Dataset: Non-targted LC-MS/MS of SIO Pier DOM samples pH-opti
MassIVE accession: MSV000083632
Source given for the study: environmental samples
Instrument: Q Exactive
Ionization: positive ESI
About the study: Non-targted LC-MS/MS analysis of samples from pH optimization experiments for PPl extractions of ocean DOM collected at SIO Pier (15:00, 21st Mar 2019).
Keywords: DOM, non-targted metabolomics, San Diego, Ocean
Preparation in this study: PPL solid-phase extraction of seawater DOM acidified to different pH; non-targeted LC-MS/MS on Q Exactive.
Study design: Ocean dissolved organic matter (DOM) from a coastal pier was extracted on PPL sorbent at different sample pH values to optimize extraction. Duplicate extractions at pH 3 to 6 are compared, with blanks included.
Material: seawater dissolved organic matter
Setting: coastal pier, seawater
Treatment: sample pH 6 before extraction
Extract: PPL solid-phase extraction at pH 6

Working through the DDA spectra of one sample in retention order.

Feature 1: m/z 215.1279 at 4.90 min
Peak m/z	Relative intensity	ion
155.106	100	C9H15O2+
113.096	24	C7H13O+
97.065	13	C6H9O+
111.080	13	C7H11O+
139.075	12	C8H11O2+
95.085	10	C7H11+
157.086	9	C8H13O3+
161.096	6	C11H13O+
197.117	6	C11H17O3+
137.096	6	C9H13O+
179.106	4	C11H15O2+
133.101	4	C10H13+
93.070	4
215.127	4	precursor
83.086	4
109.101	3
169.122	3
198.120	2
151.112	2
121.065	2
119.085	2
95.049	1
99.044	1
107.086	1
Which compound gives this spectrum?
The ion is C11H19O4+. Likely class: Keto acids and derivatives. Estimated probability 1.00.

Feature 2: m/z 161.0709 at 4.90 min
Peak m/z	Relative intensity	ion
161.071	100	precursor
133.076	54	C8H9N2+
106.065	17	C7H8N+
132.068	6	C8H8N2+•
133.100	2
105.070	2
83.086	1
119.085	1
143.085	1
146.072	1
134.060	1
79.054	1
Identity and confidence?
C9H9N2O+; most likely C9H8N2O as [M+H]+. No structure assigned. Estimated probability 1.00.
Candidates for C9H8N2O [M+H]+, with the chance of each: N-(1H-indol-3-yl)formamide, O=CNc1c[nH]c2ccccc12: 20% | 4-(1,3-oxazol-5-yl)aniline, Nc1ccc(-c2cnco2)cc1: 4% | other: 76%

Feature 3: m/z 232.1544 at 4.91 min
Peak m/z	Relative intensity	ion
155.107	100	C9H15O2+
157.086	17	C8H13O3+
215.128	10	C11H19O4+
113.096	8	C7H13O+
139.075	7	C8H11O2+
111.080	5	C7H11O+
97.065	5	C6H9O+
95.085	4
161.096	3
197.117	3
179.106	3
137.096	2
191.081	2
133.101	1
128.070	1
93.070	1
Best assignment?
The ion is C11H22NO4+. Estimated probability 1.00.

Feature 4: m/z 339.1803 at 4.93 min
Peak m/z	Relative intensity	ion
303.158	100	C18H23O4+
261.148	88	C16H21O3+
149.060	24	C9H9O2+
321.169	20	C18H25O5+
151.075	18	C9H11O2+
277.144	16	C16H21O4+
235.133	15	C14H19O3+
219.102	15	C13H15O3+
191.106	14	C12H15O2+
321.134	11
339.178	10	precursor
177.054	10	C10H9O3+
243.138	10	C16H19O2+
285.148	10	C18H21O3+
111.080	10	C7H11O+
107.085	10	C8H11+
303.123	9
123.044	9	C7H7O2+
257.154	9	C17H21O2+
145.101	8	C11H13+
275.163	8	C17H23O3+
173.096	8	C12H13O+
275.129	8
217.122	8	C14H17O2+
105.070	8	C8H9+
245.117	8	C15H17O3+
121.065	7	C8H9O+
133.101	7	C10H13+
215.143	6	C15H19O+
119.085	6	C9H11+
109.065	6	C7H9O+
171.116	6	C13H15+
93.070	6	C7H9+
99.044	6	C5H7O2+
161.096	6	C11H13O+
95.049	6	C6H7O+
Best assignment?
C18H27O6+; most likely C18H26O6 as [M+H]+. No structure assigned. Estimated probability 0.76.

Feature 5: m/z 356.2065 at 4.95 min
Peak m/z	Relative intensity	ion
303.159	100	C18H23O4+
261.148	55	C16H21O3+
321.170	42
277.143	15	C16H21O4+
149.060	11	C9H9O2+
321.133	10
235.132	8	C14H19O3+
339.144	7
151.075	7	C9H11O2+
245.117	7	C15H17O3+
89.060	6	C4H9O2+
191.106	6	C12H15O2+
217.122	5
243.137	5
177.055	5	C10H9O3+
219.101	5
339.181	5
285.149	4	C18H21O3+
107.086	4	C8H11+
338.233	4
114.092	4
293.139	4
109.065	4
145.101	4
233.118	3
133.086	3
87.044	3
159.117	3
105.070	3
103.039	3
257.155	3
171.117	3
95.086	3
81.070	3
275.129	3
251.128	3
Annotation?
C18H30NO6+; most likely C18H26O6 as [M+NH4]+. No structure assigned. Estimated probability 0.98.

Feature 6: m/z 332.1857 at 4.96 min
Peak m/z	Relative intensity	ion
332.185	100	precursor
149.060	13	C9H9O2+
124.076	5	C7H10NO+
300.195	5
314.211	4
142.086	4	C7H12NO2+
291.126	4
314.177	4
314.140	3
279.159	3	C16H23O4+
291.162	2
315.141	2
109.065	2	C7H9O+
297.132	2
107.086	2	C8H11+
286.182	2
97.065	2	C6H9O+
157.101	2	C12H13+
173.133	2	C13H17+
304.192	2
119.085	2	C9H11+
153.091	2	C9H13O2+
123.080	2	C8H11O+
81.070	2	C6H9+
279.121	2
133.101	2	C10H13+
99.044	1	C5H7O2+
167.107	1	C10H15O2+
163.112	1	C11H15O+
95.086	1	C7H11+
159.116	1	C12H15+
286.150	1
105.070	1	C8H9+
251.164	1	C15H23O3+
151.075	1	C9H11O2+
296.165	1	C19H22NO2+
Best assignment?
The ion is C19H26NO4+. Estimated probability 0.97.

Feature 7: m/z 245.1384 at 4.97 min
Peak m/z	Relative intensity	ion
125.096	100	C8H13O+
189.112	84	C9H17O4+
245.138	77	precursor
97.101	77	C7H13+
227.128	41	C12H19O4+
107.085	24	C8H11+
171.101	22	C9H15O3+
83.086	21	C6H11+
135.080	9	C9H11O+
81.070	9	C6H9+
79.054	8	C6H7+
153.091	8	C9H13O2+
143.106	7	C8H15O2+
93.070	7	C7H9+
109.101	6	C8H13+
227.082	6
111.080	4
83.049	3
117.070	3
85.065	3
95.085	2
133.101	2
91.054	2
201.102	2
209.154	2
121.101	2
123.117	2
97.065	2
113.096	2
109.065	2
157.102	2
149.096	2
123.080	1
131.085	1
145.101	1
137.096	1
Annotation?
The ion is C12H21O5+. Estimated probability 0.99.

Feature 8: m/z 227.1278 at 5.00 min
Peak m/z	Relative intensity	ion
123.080	100	C8H11O+
227.127	73	precursor
169.086	62	C9H13O3+
149.096	46	C10H13O+
121.101	45	C9H13+
109.065	40	C7H9O+
125.096	31	C8H13O+
191.107	29	C12H15O2+
163.112	27	C11H15O+
135.080	25	C9H11O+
107.085	23	C8H11+
97.101	17	C7H13+
209.117	17	C12H17O3+
145.101	16	C11H13+
113.059	15	C6H9O2+
189.112	14	C9H17O4+
191.143	14
167.106	13	C10H15O2+
209.153	13
81.070	12	C6H9+
133.101	12	C10H13+
109.101	11	C8H13+
93.070	11	C7H9+
95.085	10	C7H11+
97.065	10	C6H9O+
111.044	9	C6H7O2+
173.132	9
139.112	8	C9H15O+
173.096	8	C12H13O+
131.085	8	C10H11+
105.070	8	C8H9+
99.044	7	C5H7O2+
181.122	7	C11H17O2+
151.112	6	C10H15O+
135.116	6	C10H15+
85.065	6	C5H9O+
Annotation?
The ion is C12H19O4+. Estimated probability 1.00.

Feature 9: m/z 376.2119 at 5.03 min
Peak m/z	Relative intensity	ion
376.212	100	precursor
206.117	15	C12H16NO2+
358.202	10
332.222	5	C20H30NO3+
107.085	4	C8H11+
335.151	2
153.091	2	C9H13O2+
340.192	2
125.096	2	C8H13O+
93.070	1	C7H9+
206.066	1
317.140	1
316.192	1
105.070	1	C8H9+
111.081	1	C7H11O+
358.167	1
289.145	1
298.182	1
109.065	1	C7H9O+
121.101	1	C9H13+
135.081	1	C9H11O+
188.108	1	C12H14NO+
95.049	1	C6H7O+
317.175	1	C19H25O4+
312.164	1
119.085	1
85.065	1
83.086	1
213.128	1
271.133	1
109.101	1
271.170	1
127.075	1
159.081	1
121.065	1
299.164	1
Annotation?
The ion is C21H30NO5+. Estimated probability 1.00.

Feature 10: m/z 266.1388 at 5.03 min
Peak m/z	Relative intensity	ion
147.117	100	C11H15+
249.112	88	C14H17O4+
248.128	77	C14H18NO3+
149.132	69	C11H17+
84.081	63	C5H10N+
266.139	48	precursor
121.101	46	C9H13+
188.106	44	C12H14NO+
202.122	24	C13H16NO+
93.070	19	C7H9+
248.162	10
220.133	10	C13H18NO2+
145.101	8	C11H13+
230.118	8	C14H16NO2+
133.101	7	C10H13+
101.060	7	C5H9O2+
107.085	6	C8H11+
193.123	6	C12H17O2+
119.085	6	C9H11+
149.096	5	C10H13O+
203.106	5	C13H15O2+
175.111	5	C12H15O+
159.117	5	C12H15+
206.118	5	C12H16NO2+
124.075	5	C7H10NO+
182.049	5
221.117	5	C13H17O3+
115.075	4	C6H11O2+
81.070	4	C6H9+
136.076	4	C8H10NO+
207.137	4
248.090	4
105.070	4
231.103	4
85.065	4
109.064	4
What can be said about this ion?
The ion is C14H20NO4+. Estimated probability 0.99.

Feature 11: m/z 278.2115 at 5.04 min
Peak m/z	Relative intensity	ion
278.211	100	precursor
91.054	23	C7H7+
186.149	12	C10H20NO2+
119.086	6	C9H11+
260.128	5
260.163	3
237.110	3
232.134	2
218.118	2
161.096	2	C11H13O+
141.054	1
109.065	1	C7H9O+
214.123	1
133.101	1	C10H13+
158.117	1	C8H16NO2+
166.057	1
219.101	1
222.120	1
107.085	1	C8H11+
183.066	1
85.065	1	C5H9O+
145.100	1	C11H13+
173.096	1
219.138	1	C14H19O2+
121.101	1	C9H13+
260.200	1
124.076	1
123.080	1
93.070	1
122.060	1
135.081	1
159.117	1
110.096	1
83.049	1
146.105	1
187.111	1
Identity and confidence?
The ion is C17H28NO2+. Estimated probability 0.99.
Candidates, with the chance of each: C[N+](C)(CCCCCCCC(=O)O)Cc1ccccc1 as [M]+ (in silico): 11% | 10-(benzylamino)decanoic acid, O=C(O)CCCCCCCCCNCc1ccccc1 as [M+H]+: 5% | other: 84%

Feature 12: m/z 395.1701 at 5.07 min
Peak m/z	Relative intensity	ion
89.060	100	C4H9O2+
133.086	49	C6H13O3+
331.154	48	C19H23O5+
377.156	46
359.148	44	C20H23O6+
109.064	28	C7H9O+
313.144	27	C19H21O4+
377.203	24
359.187	22
271.133	20	C17H19O3+
349.165	20
341.138	19	C20H21O5+
159.117	19	C12H15+
135.080	18	C9H11O+
285.149	17	C18H21O3+
157.101	17	C12H13+
87.044	17	C4H7O2+
243.138	17	C16H19O2+
211.112	17	C15H15O+
225.128	17	C16H17O+
119.085	16	C9H11+
171.117	16	C13H15+
229.122	16	C15H17O2+
295.132	16	C19H19O3+
267.138	15	C18H19O2+
151.075	15	C9H11O2+
107.085	15	C8H11+
95.049	15	C6H7O+
147.080	15	C10H11O+
173.096	15	C12H13O+
83.049	15	C5H7O+
161.096	15	C11H13O+
95.085	15	C7H11+
341.176	14
93.070	14	C7H9+
313.181	14
What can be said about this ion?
C20H27O8+; most likely C20H26O8 as [M+H]+. No structure assigned. Estimated probability 0.98.
Candidates for C20H26O8 [M+H]+, with the chance of each: Glaucarubolone, CC1=CC(=O)C(O)C2(C)C1CC1OC(=O)C(O)C3C(C)C(O)C4(O)OCC13C42: 19% | Samaderine E, CC1=CC(=O)C(O)C2(C)C1CC1OC(=O)CC3(O)C4(C)OCC13C2C(O)C4O: 9% | CC1CC(=O)C(=O)C2(C)C1CC1OC(=O)C(O)C3C4(C)OCC13C2C(O)C4O: 7% | CC1=CC(=O)CC2(C)C1CC1OC(=O)C(O)C3(O)C4(C)OCC13C2C(O)C4O: 6% | CC1=CC(=O)C(O)C2(C)C1CC1(O)OC3C(=O)OC4C(O)C2C1(C)C3(O)C4C: 5% | other: 54%

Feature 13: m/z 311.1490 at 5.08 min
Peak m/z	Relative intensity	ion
293.139	100	C16H21O5+
275.128	73	C16H19O4+
233.117	71	C14H17O3+
247.133	63	C15H19O3+
311.147	54	precursor
229.122	37	C15H17O2+
265.142	33	C15H21O4+
187.111	32	C13H15O+
127.075	29	C7H11O2+
205.122	28	C13H17O2+
171.117	28	C13H15+
159.117	26	C12H15+
107.085	25	C8H11+
119.085	25	C9H11+
201.127	25	C14H17O+
209.117	25	C12H17O3+
109.065	24	C7H9O+
145.101	24	C11H13+
137.096	24	C9H13O+
191.106	22	C12H15O2+
139.075	22	C8H11O2+
257.118	21
219.138	20	C14H19O2+
294.136	20
123.080	20	C8H11O+
93.070	19	C7H9+
237.111	18	C13H17O4+
173.096	18	C12H13O+
163.112	18	C11H15O+
165.091	17	C10H13O2+
121.065	17	C8H9O+
177.091	17	C11H13O2+
133.101	17	C10H13+
215.107	17	C14H15O2+
153.091	17	C9H13O2+
161.096	16	C11H13O+
Identity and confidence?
C16H23O6+; most likely C16H22O6 as [M+H]+. No structure assigned. Estimated probability 0.95.

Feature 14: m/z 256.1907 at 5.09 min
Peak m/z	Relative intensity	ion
120.065	100	C4H10NO3+
188.128	74	C9H18NO3+
102.055	38	C4H8NO2+
256.191	25	precursor
87.044	13	C4H7O2+
170.117	8	C9H16NO2+
239.127	6
132.065	5	C5H10NO3+
84.081	5	C5H10N+
221.117	5
114.055	2
238.144	2
193.122	2
203.107	2
137.096	2
179.107	2
109.101	1
175.112	1
107.085	1
133.101	1
161.096	1
95.085	1
89.060	1
Which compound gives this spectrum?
The ion is C14H26NO3+. Estimated probability 0.99.

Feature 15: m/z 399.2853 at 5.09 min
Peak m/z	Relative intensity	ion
399.285	100	precursor
266.211	35	C16H28NO2+
248.200	12	C16H26NO+
381.276	7	C21H37N2O4+
187.096	5	C9H15O4+
284.222	5	C16H30NO3+
188.099	5
95.085	3	C7H11+
121.101	3	C9H13+
81.070	2	C6H9+
105.070	2	C8H9+
363.138	2
93.070	2	C7H9+
109.065	2	C7H9O+
222.221	2	C15H28N+
107.085	2	C8H11+
89.060	2
145.101	2	C11H13+
219.175	2	C15H23O+
99.044	2	C5H7O2+
133.101	2	C10H13+
119.085	2	C9H11+
345.170	2
151.075	2	C9H11O2+
131.085	2	C10H11+
95.049	1	C6H7O+
123.080	1	C8H11O+
135.080	1
363.266	1
147.117	1
163.112	1
137.096	1
149.096	1
169.086	1
363.180	1
97.065	1
Best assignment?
C21H39N2O5+; most likely C21H38N2O5 as [M+H]+. No structure assigned. Estimated probability 0.84.

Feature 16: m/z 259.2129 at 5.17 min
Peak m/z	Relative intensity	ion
259.212	100	precursor
168.138	85	C10H18NO+
114.066	81	C4H8N3O+
200.164	35	C11H22NO2+
210.160	34	C11H20N3O+
114.128	17	C7H16N+
84.045	10	C4H6NO+
242.186	8	C12H24N3O2+
97.101	5	C7H13+
242.146	4
144.044	4
224.136	3
242.117	3
119.086	3
95.086	3
171.117	2
145.101	2
241.096	2
182.125	2
81.070	2
121.101	2
93.070	2
123.081	2
214.122	2
205.122	2
107.085	2
157.101	2
125.096	2
97.065	2
213.128	2
159.117	2
199.112	2
183.102	2
217.191	2
124.084	1
156.149	1
What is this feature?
C12H27N4O2+; most likely C12H26N4O2 as [M+H]+. No structure assigned. Likely class: Carboxylic acids and derivatives. Estimated probability 0.84.

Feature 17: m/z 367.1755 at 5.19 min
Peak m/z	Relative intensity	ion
331.154	100	C19H23O5+
349.164	84	C19H25O6+
303.159	69	C18H23O4+
285.148	56	C18H21O3+
367.173	53	precursor
313.143	48	C19H21O4+
109.065	38	C7H9O+
257.153	37	C17H21O2+
331.192	35
303.122	34	C17H19O5+
331.117	32
119.085	32	C9H11+
243.138	32	C16H19O2+
159.117	32	C12H15+
289.143	30	C17H21O4+
349.127	30
157.101	30	C12H13+
149.096	29	C10H13O+
133.101	29	C10H13+
187.112	28	C13H15O+
229.122	28	C15H17O2+
313.179	27
225.128	26
173.096	25	C12H13O+
163.111	25	C11H15O+
107.085	25	C8H11+
145.101	25	C11H13+
267.137	25	C18H19O2+
171.116	25	C13H15+
151.076	25	C9H11O2+
173.132	25	C13H17+
109.101	24	C8H13+
121.101	24	C9H13+
257.118	24	C16H17O3+
177.090	24	C11H13O2+
135.080	24	C9H11O+
Identity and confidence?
Best ion formula, uncertain: C19H27O7+. Estimated probability 0.85.

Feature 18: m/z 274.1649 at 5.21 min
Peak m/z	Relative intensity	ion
214.180	100
116.070	56
102.055	28
239.128	25	C13H19O4+
162.076	13	C6H12NO4+
193.122	9	C12H17O2+
221.117	9	C13H17O3+
84.045	6
257.138	5	C13H21O5+
95.086	5	C7H11+
211.133	5	C12H19O3+
175.112	5	C12H15O+
233.116	4
169.123	4	C10H17O2+
133.101	4
97.065	4
121.101	4
107.086	4
113.060	4
105.070	4
179.107	3
135.080	3
123.081	3
151.112	3
256.171	3
137.096	3
93.070	3
256.097	3
109.101	3
123.117	3
146.096	3
99.044	3
197.118	3
139.076	3
109.065	3
216.176	3
Identity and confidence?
The ion is C13H24NO5+. Estimated probability 0.95.
